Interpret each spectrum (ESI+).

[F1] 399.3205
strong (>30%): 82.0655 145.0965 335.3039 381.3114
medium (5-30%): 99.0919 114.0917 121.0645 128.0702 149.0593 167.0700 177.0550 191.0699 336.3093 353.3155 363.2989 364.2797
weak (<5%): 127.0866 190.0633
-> C22H43N2O4+; most likely C22H42N2O4 as [M+H]+. No structure assigned. Observed at 8.0 min.
Assigned peaks: 82.0655 = C5H8N+; 99.0919 = C5H11N2+; 114.0917 = C6H12NO+; 121.0645 = C8H9O+; 127.0866 = C6H11N2O+; 128.0702 = C6H10NO2+; 145.0965 = C6H13N2O2+; 149.0593 = C9H9O2+; 167.0700 = C9H11O3+; 177.0550 = C10H9O3+; 191.0699 = C11H11O3+; 335.3039 = C21H39N2O+ (loss of CH2O2 + H2O); 353.3155 = C21H41N2O2+ (loss of CH2O2); 363.2989 = C22H39N2O2+ (loss of 2 H2O); 381.3114 = C22H41N2O3+ (loss of H2O)

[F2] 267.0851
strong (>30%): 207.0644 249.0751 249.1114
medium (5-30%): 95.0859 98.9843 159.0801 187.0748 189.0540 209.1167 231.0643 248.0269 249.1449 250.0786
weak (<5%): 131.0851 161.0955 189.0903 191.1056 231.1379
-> Ion formula C13H15O6+; adduct and structure open. Observed at 8.0 min.
Assigned peaks: 95.0859 = C7H11+; 131.0851 = C10H11+; 159.0801 = C11H11O+; 161.0955 = C11H13O+; 187.0748 = C12H11O2+ (loss of CH4O4); 189.0540 = C11H9O3+ (loss of C2H6O3); 189.0903 = C12H13O2+ (loss of CH2O4); 207.0644 = C11H11O4+ (loss of C2H4O2); 231.0643 = C13H11O4+ (loss of 2 H2O); 249.0751 = C13H13O5+ (loss of H2O)

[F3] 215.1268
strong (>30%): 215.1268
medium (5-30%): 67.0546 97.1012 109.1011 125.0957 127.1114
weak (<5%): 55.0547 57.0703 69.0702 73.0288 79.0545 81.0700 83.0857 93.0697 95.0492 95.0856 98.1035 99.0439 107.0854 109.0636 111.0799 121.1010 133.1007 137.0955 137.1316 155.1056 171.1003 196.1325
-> Ion formula C11H19O4+; adduct and structure open. Observed at 8.0 min.
Assigned peaks: 55.0547 = C4H7+; 57.0703 = C4H9+; 67.0546 = C5H7+; 69.0702 = C5H9+; 73.0288 = C3H5O2+; 79.0545 = C6H7+; 81.0700 = C6H9+; 83.0857 = C6H11+; 93.0697 = C7H9+; 95.0492 = C6H7O+; 95.0856 = C7H11+; 97.1012 = C7H13+; 99.0439 = C5H7O2+; 107.0854 = C8H11+; 109.1011 = C8H13+; 111.0799 = C7H11O+; 121.1010 = C9H13+ (loss of C2H6O4); 125.0957 = C8H13O+ (loss of C3H6O3); 127.1114 = C8H15O+ (loss of C3H4O3); 133.1007 = C10H13+ (loss of CH6O4); 137.0955 = C9H13O+ (loss of C2H6O3); 137.1316 = C10H17+ (loss of CH2O4); 155.1056 = C9H15O2+ (loss of C2H4O2); 215.1268 = C11H19O4+ (precursor)

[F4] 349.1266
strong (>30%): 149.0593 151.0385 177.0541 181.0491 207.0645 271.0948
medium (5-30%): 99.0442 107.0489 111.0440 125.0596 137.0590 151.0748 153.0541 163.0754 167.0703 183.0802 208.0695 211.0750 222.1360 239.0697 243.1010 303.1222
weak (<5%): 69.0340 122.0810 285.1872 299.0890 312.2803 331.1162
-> Ion formula C18H21O7+; adduct and structure open. Observed at 7.8 min.
Assigned peaks: 69.0340 = C4H5O+; 99.0442 = C5H7O2+; 107.0489 = C7H7O+; 111.0440 = C6H7O2+; 125.0596 = C7H9O2+; 137.0590 = C8H9O2+; 149.0593 = C9H9O2+; 151.0385 = C8H7O3+; 151.0748 = C9H11O2+; 153.0541 = C8H9O3+; 163.0754 = C10H11O2+; 167.0703 = C9H11O3+; 177.0541 = C10H9O3+; 181.0491 = C9H9O4+; 183.0802 = C13H11O+; 207.0645 = C11H11O4+; 211.0750 = C14H11O2+; 239.0697 = C15H11O3+; 243.1010 = C15H15O3+; 271.0948 = C16H15O4+ (loss of C2H6O3); 303.1222 = C17H19O5+ (loss of CH2O2); 331.1162 = C18H19O6+ (loss of H2O)

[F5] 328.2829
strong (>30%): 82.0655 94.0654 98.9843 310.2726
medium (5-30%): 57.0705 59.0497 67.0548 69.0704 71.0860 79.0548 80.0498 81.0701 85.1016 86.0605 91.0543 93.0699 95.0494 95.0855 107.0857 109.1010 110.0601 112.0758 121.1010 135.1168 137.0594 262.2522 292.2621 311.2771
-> Ion formula C19H38NO3+; adduct and structure open. Observed at 8.0 min.
Assigned peaks: 57.0705 = C4H9+; 59.0497 = C3H7O+; 67.0548 = C5H7+; 69.0704 = C5H9+; 71.0860 = C5H11+; 79.0548 = C6H7+; 80.0498 = C5H6N+; 81.0701 = C6H9+; 82.0655 = C5H8N+; 85.1016 = C6H13+; 86.0605 = C4H8NO+; 91.0543 = C7H7+; 93.0699 = C7H9+; 94.0654 = C6H8N+; 95.0494 = C6H7O+; 95.0855 = C7H11+; 107.0857 = C8H11+; 109.1010 = C8H13+; 110.0601 = C6H8NO+; 112.0758 = C6H10NO+; 121.1010 = C9H13+; 135.1168 = C10H15+; 137.0594 = C8H9O2+; 262.2522 = C18H32N+ (loss of CH6O3); 292.2621 = C19H34NO+ (loss of 2 H2O); 310.2726 = C19H36NO2+ (loss of H2O)

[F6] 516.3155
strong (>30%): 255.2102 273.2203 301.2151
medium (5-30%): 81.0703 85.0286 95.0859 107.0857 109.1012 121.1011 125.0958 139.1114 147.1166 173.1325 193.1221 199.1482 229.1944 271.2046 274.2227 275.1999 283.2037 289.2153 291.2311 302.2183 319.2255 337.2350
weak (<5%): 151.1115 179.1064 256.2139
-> C26H46NO9+; most likely C26H42O9 as [M+NH4]+. No structure assigned. Observed at 8.1 min.
Assigned peaks: 81.0703 = C6H9+; 85.0286 = C4H5O2+; 95.0859 = C7H11+; 107.0857 = C8H11+; 109.1012 = C8H13+; 121.1011 = C9H13+; 125.0958 = C8H13O+; 139.1114 = C9H15O+; 147.1166 = C11H15+; 151.1115 = C10H15O+; 173.1325 = C13H17+; 179.1064 = C11H15O2+; 193.1221 = C12H17O2+; 199.1482 = C15H19+; 229.1944 = C17H25+; 255.2102 = C19H27+; 271.2046 = C19H27O+; 273.2203 = C19H29O+; 275.1999 = C18H27O2+; 283.2037 = C20H27O+; 289.2153 = C19H29O2+; 291.2311 = C19H31O2+; 319.2255 = C20H31O3+; 337.2350 = C20H33O4+

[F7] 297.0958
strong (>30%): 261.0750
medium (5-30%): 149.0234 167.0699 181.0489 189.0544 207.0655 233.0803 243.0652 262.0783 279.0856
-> Ion formula C14H17O7+; adduct and structure open. Observed at 7.8 min.
Assigned peaks: 149.0234 = C8H5O3+; 167.0699 = C9H11O3+; 181.0489 = C9H9O4+; 189.0544 = C11H9O3+; 207.0655 = C11H11O4+ (loss of C3H6O3); 233.0803 = C13H13O4+ (loss of CH2O2 + H2O); 243.0652 = C14H11O4+ (loss of 3 H2O); 261.0750 = C14H13O5+ (loss of 2 H2O); 279.0856 = C14H15O6+ (loss of H2O)

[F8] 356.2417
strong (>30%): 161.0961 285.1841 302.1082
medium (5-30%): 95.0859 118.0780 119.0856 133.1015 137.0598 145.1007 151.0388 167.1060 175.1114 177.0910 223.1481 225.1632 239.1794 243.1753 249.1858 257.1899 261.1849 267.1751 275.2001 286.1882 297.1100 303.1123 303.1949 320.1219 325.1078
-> Ion formula C19H34NO5+; adduct and structure open. Observed at 8.1 min.
Assigned peaks: 95.0859 = C7H11+; 119.0856 = C9H11+; 133.1015 = C10H13+; 137.0598 = C8H9O2+; 145.1007 = C11H13+; 151.0388 = C8H7O3+; 161.0961 = C11H13O+; 167.1060 = C10H15O2+; 175.1114 = C12H15O+; 177.0910 = C11H13O2+; 223.1481 = C17H19+; 225.1632 = C17H21+; 239.1794 = C18H23+; 243.1753 = C17H23O+; 249.1858 = C16H25O2+; 257.1899 = C18H25O+ (loss of CH9NO4); 261.1849 = C17H25O2+ (loss of C2H9NO3); 267.1751 = C19H23O+ (loss of H11NO4); 275.2001 = C18H27O2+ (loss of CH7NO3); 285.1841 = C19H25O2+ (loss of H9NO3); 303.1949 = C19H27O3+ (loss of 2 H2O + NH3)

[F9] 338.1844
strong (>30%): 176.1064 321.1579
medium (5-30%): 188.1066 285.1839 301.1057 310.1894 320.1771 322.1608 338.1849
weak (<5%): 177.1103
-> Ion formula C20H24N3O2+; adduct and structure open. Observed at 8.1 min.
Assigned peaks: 176.1064 = C11H14NO+; 188.1066 = C12H14NO+; 310.1894 = C19H24N3O+ (loss of CO); 320.1771 = C20H22N3O+ (loss of H2O); 321.1579 = C20H21N2O2+ (loss of NH3); 338.1849 = C20H24N3O2+ (precursor)

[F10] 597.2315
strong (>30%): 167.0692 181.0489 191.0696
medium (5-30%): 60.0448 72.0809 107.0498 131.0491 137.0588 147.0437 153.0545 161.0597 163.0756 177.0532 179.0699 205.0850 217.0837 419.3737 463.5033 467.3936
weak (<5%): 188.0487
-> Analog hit: HDPP-syringaresinol | COc1cc(C(=O)C(CO)Oc2c(OC)cc(C3OCC4C(c5cc(OC)c(O)c(OC)c5)OCC34)cc2OC)cc(OC)c1O | [M+H]+ | delta -46.0055 | -CH2O2. (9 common, 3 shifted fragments) Formula C32H36O11, [M+H]+. Treat the relationship as a lead only. Observed at 8.2 min.
Assigned peaks: 107.0498 = C7H7O+; 131.0491 = C9H7O+; 137.0588 = C8H9O2+; 153.0545 = C8H9O3+; 161.0597 = C10H9O2+; 163.0756 = C10H11O2+; 167.0692 = C9H11O3+; 179.0699 = C10H11O3+; 181.0489 = C9H9O4+; 191.0696 = C11H11O3+; 205.0850 = C12H13O3+

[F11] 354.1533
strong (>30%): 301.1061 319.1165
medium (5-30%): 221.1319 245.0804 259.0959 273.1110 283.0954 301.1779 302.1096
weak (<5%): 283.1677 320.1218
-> C17H24NO7+; most likely C17H20O7 as [M+NH4]+. No structure assigned. Observed at 8.1 min.
Assigned peaks: 245.0804 = C14H13O4+; 259.0959 = C15H15O4+ (loss of C2H9NO3); 273.1110 = C16H17O4+ (loss of CH7NO3); 283.0954 = C17H15O4+ (loss of H9NO3); 301.1061 = C17H17O5+ (loss of 2 H2O + NH3); 319.1165 = C17H19O6+ (loss of H2O + NH3)
Possible structures for C17H20O7 [M+NH4]+ (probability): brevicolide B, COc1c(C)c2c(c(O)c1CC(O)C1(C)CCC(=O)O1)C(=O)OC2, p=21%; COc1c(C)c2c(c(O)c1CC=C(C)C(O)CC(=O)O)C(=O)OC2, p=12%; Euparvilatone, COc1c(C)c2c(c(O)c1CCC1(C)OC(=O)CC1O)C(=O)OC2, p=8%; not listed, p=59%

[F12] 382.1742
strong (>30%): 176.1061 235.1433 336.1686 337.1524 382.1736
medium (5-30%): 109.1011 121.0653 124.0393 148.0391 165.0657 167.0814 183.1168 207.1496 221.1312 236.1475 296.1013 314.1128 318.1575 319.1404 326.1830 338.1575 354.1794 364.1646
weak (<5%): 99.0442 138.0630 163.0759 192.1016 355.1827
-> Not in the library, but it fragments like Brevianamide A (CC1(C)C2CC34CCCN3C(=O)C2(CC12Nc1ccccc1C2=O)NC4=O) offset by +15.9949 = +O. (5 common, 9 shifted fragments) Formula C21H23N3O4, [M+H]+. The scaffold is a hypothesis. Observed at 8.0 min.
Assigned peaks: 148.0391 = C8H6NO2+; 165.0657 = C8H9N2O2+; 167.0814 = C8H11N2O2+; 176.1061 = C11H14NO+; 192.1016 = C11H14NO2+; 207.1496 = C12H19N2O+; 235.1433 = C13H19N2O2+; 296.1013 = C16H14N3O3+ (loss of C5H10O); 314.1128 = C16H16N3O4+ (loss of C5H8); 336.1686 = C20H22N3O2+ (loss of CH2O2); 337.1524 = C20H21N2O3+ (loss of CH3NO); 354.1794 = C20H24N3O3+ (loss of CO); 364.1646 = C21H22N3O3+ (loss of H2O); 382.1736 = C21H24N3O4+ (precursor)

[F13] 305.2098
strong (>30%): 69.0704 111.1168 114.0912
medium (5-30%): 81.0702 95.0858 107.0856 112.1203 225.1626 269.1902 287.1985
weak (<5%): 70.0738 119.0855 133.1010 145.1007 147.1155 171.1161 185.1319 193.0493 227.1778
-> Ion formula C19H29O3+; adduct and structure open. Observed at 7.9 min.
Assigned peaks: 69.0704 = C5H9+; 81.0702 = C6H9+; 95.0858 = C7H11+; 107.0856 = C8H11+; 111.1168 = C8H15+; 119.0855 = C9H11+; 133.1010 = C10H13+; 145.1007 = C11H13+; 171.1161 = C13H15+; 185.1319 = C14H17+; 225.1626 = C17H21+ (loss of C2H8O3); 227.1778 = C17H23+ (loss of C2H6O3); 269.1902 = C19H25O+ (loss of 2 H2O)

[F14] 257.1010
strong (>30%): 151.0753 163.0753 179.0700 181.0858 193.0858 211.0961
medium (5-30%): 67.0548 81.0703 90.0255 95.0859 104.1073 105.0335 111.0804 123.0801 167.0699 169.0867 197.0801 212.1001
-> C12H17O6+; most likely C12H16O6 as [M+H]+. No structure assigned. Observed at 7.7 min.
Assigned peaks: 67.0548 = C5H7+; 81.0703 = C6H9+; 95.0859 = C7H11+; 105.0335 = C7H5O+; 111.0804 = C7H11O+; 123.0801 = C8H11O+; 151.0753 = C9H11O2+; 163.0753 = C10H11O2+ (loss of C2H6O4); 167.0699 = C9H11O3+ (loss of C3H6O3); 179.0700 = C10H11O3+ (loss of C2H6O3); 181.0858 = C10H13O3+ (loss of C2H4O3); 193.0858 = C11H13O3+ (loss of CH2O2 + H2O); 197.0801 = C10H13O4+ (loss of C2H4O2); 211.0961 = C11H15O4+ (loss of CH2O2)

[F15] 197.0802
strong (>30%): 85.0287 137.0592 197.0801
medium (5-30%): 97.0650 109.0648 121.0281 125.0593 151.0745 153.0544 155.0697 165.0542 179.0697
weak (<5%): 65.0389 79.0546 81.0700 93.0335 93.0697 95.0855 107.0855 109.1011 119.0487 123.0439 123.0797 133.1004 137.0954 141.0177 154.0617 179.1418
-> Ion formula C10H13O4+; adduct and structure open. Observed at 8.1 min.
Assigned peaks: 65.0389 = C5H5+; 79.0546 = C6H7+; 81.0700 = C6H9+; 85.0287 = C4H5O2+; 93.0335 = C6H5O+; 93.0697 = C7H9+; 95.0855 = C7H11+; 97.0650 = C6H9O+; 107.0855 = C8H11+ (loss of C2H2O4); 109.0648 = C7H9O+ (loss of C3H4O3); 109.1011 = C8H13+ (loss of C2O4); 119.0487 = C8H7O+ (loss of C2H6O3); 121.0281 = C7H5O2+ (loss of C3H8O2); 123.0439 = C7H7O2+ (loss of C3H6O2); 123.0797 = C8H11O+ (loss of C2H2O3); 125.0593 = C7H9O2+ (loss of C3H4O2); 137.0592 = C8H9O2+ (loss of C2H4O2); 141.0177 = C6H5O4+ (loss of C4H8); 151.0745 = C9H11O2+ (loss of CH2O2); 153.0544 = C8H9O3+ (loss of C2H4O); 155.0697 = C8H11O3+ (loss of C2H2O); 165.0542 = C9H9O3+ (loss of CH4O); 179.0697 = C10H11O3+ (loss of H2O); 197.0801 = C10H13O4+ (precursor)

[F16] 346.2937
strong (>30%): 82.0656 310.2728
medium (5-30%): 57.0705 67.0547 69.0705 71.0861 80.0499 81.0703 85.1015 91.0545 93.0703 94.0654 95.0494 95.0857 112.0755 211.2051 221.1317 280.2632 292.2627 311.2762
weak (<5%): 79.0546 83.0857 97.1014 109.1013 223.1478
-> C19H40NO4+; most likely C19H39NO4 as [M+H]+. No structure assigned. Observed at 7.8 min.
Assigned peaks: 57.0705 = C4H9+; 67.0547 = C5H7+; 69.0705 = C5H9+; 71.0861 = C5H11+; 79.0546 = C6H7+; 80.0499 = C5H6N+; 81.0703 = C6H9+; 82.0656 = C5H8N+; 83.0857 = C6H11+; 85.1015 = C6H13+; 91.0545 = C7H7+; 93.0703 = C7H9+; 94.0654 = C6H8N+; 95.0494 = C6H7O+; 95.0857 = C7H11+; 97.1014 = C7H13+; 109.1013 = C8H13+; 112.0755 = C6H10NO+; 211.2051 = C14H27O+; 280.2632 = C18H34NO+ (loss of CH6O3); 292.2627 = C19H34NO+ (loss of 3 H2O); 310.2728 = C19H36NO2+ (loss of 2 H2O)

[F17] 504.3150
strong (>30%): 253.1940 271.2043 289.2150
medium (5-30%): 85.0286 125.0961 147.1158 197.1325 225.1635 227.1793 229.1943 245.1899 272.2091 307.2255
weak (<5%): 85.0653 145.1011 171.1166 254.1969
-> C25H46NO9+; most likely C25H42O9 as [M+NH4]+. No structure assigned. Observed at 7.8 min.
Assigned peaks: 85.0286 = C4H5O2+; 85.0653 = C5H9O+; 125.0961 = C8H13O+; 145.1011 = C11H13+; 147.1158 = C11H15+; 171.1166 = C13H15+; 197.1325 = C15H17+; 225.1635 = C17H21+; 227.1793 = C17H23+; 229.1943 = C17H25+; 245.1899 = C17H25O+; 253.1940 = C19H25+; 271.2043 = C19H27O+; 307.2255 = C19H31O3+

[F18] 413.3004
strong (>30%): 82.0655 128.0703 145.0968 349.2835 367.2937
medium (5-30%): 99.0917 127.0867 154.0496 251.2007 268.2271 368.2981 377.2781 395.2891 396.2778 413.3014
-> Best ion formula, uncertain: C22H41N2O5+. Observed at 7.9 min.
Assigned peaks: 82.0655 = C5H8N+; 99.0917 = C5H11N2+; 127.0867 = C6H11N2O+; 128.0703 = C6H10NO2+; 145.0968 = C6H13N2O2+; 154.0496 = C7H8NO3+; 251.2007 = C16H27O2+; 268.2271 = C16H30NO2+; 349.2835 = C21H37N2O2+ (loss of CH2O2 + H2O); 367.2937 = C21H39N2O3+ (loss of CH2O2); 377.2781 = C22H37N2O3+ (loss of 2 H2O); 395.2891 = C22H39N2O4+ (loss of H2O); 413.3014 = C22H41N2O5+ (precursor)

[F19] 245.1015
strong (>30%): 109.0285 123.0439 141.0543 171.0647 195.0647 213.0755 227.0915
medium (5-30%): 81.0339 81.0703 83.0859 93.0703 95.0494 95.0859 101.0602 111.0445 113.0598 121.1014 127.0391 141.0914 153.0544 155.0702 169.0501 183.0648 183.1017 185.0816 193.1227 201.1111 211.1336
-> C11H17O6+; most likely C11H16O6 as [M+H]+. No structure assigned. Observed at 7.7 min.
Assigned peaks: 81.0339 = C5H5O+; 81.0703 = C6H9+; 83.0859 = C6H11+; 93.0703 = C7H9+; 95.0494 = C6H7O+; 95.0859 = C7H11+; 101.0602 = C5H9O2+; 109.0285 = C6H5O2+; 111.0445 = C6H7O2+; 113.0598 = C6H9O2+; 121.1014 = C9H13+; 123.0439 = C7H7O2+; 127.0391 = C6H7O3+; 141.0543 = C7H9O3+; 141.0914 = C8H13O2+; 153.0544 = C8H9O3+ (loss of C3H8O3); 155.0702 = C8H11O3+ (loss of C3H6O3); 169.0501 = C8H9O4+ (loss of C3H8O2); 171.0647 = C8H11O4+ (loss of C3H6O2); 183.0648 = C9H11O4+ (loss of C2H6O2); 183.1017 = C10H15O3+ (loss of CH2O3); 185.0816 = C9H13O4+ (loss of C2H4O2); 195.0647 = C10H11O4+ (loss of CH6O2); 201.1111 = C10H17O4+ (loss of CO2); 213.0755 = C10H13O5+ (loss of CH4O); 227.0915 = C11H15O5+ (loss of H2O)

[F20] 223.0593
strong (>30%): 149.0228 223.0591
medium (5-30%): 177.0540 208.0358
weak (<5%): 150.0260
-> Ion formula C11H11O5+; adduct and structure open. Observed at 7.9 min.
Assigned peaks: 149.0228 = C8H5O3+ (loss of C3H6O2); 177.0540 = C10H9O3+ (loss of CH2O2); 223.0591 = C11H11O5+ (precursor)

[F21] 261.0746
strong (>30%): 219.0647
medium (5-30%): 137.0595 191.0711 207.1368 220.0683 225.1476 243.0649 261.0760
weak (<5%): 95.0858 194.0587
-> Ion formula C14H13O5+; adduct and structure open. Observed at 8.0 min.
Assigned peaks: 137.0595 = C8H9O2+; 191.0711 = C11H11O3+ (loss of C3H2O2); 219.0647 = C12H11O4+ (loss of C2H2O); 243.0649 = C14H11O4+ (loss of H2O); 261.0760 = C14H13O5+ (precursor)

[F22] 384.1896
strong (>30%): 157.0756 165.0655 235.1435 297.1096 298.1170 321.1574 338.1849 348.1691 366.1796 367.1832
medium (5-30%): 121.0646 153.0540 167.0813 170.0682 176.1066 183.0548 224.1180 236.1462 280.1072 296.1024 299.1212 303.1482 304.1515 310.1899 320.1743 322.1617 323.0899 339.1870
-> C21H26N3O4+; most likely C21H25N3O4 as [M+H]+. No structure assigned. Observed at 8.2 min.
Assigned peaks: 121.0646 = C8H9O+; 153.0540 = C8H9O3+; 157.0756 = C10H9N2+; 165.0655 = C8H9N2O2+; 167.0813 = C8H11N2O2+; 170.0682 = C7H10N2O3+•; 176.1066 = C11H14NO+; 183.0548 = C11H7N2O+; 224.1180 = C14H14N3+; 235.1435 = C13H19N2O2+; 280.1072 = C16H14N3O2+; 296.1024 = C16H14N3O3+ (loss of C5H12O); 297.1096 = C16H15N3O3+•; 298.1170 = C16H16N3O3+ (loss of C5H10O); 303.1482 = C20H19N2O+ (loss of CH7NO3); 310.1899 = C19H24N3O+ (loss of C2H2O3); 320.1743 = C20H22N3O+ (loss of CH2O2 + H2O); 338.1849 = C20H24N3O2+ (loss of CH2O2); 348.1691 = C21H22N3O2+ (loss of 2 H2O); 366.1796 = C21H24N3O3+ (loss of H2O)
Possible structures for C21H25N3O4 [M+H]+ (probability): C=CC(C)(C)C12Nc3ccccc3C1(O)CC1C(=O)N3CCCC3(O)C(=O)N12 (in silico), p=9%; CC(C)CC1N2C(=O)C3CCCN3C(=O)C2(O)CC12C(=O)Nc1ccccc12, p=8%; C=CC(C)(C)C12Nc3ccccc3C1(O)CC1(O)C(=O)N3CCCC3C(=O)N12 (in silico), p=4%; not listed, p=79%

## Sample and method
Organisms in the study include: Bacteria, Fungi
Acquired on: Q Exactive Plus
This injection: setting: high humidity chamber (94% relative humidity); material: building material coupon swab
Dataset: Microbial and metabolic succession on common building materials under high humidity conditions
Keywords: metabolomics, built environment
Accession: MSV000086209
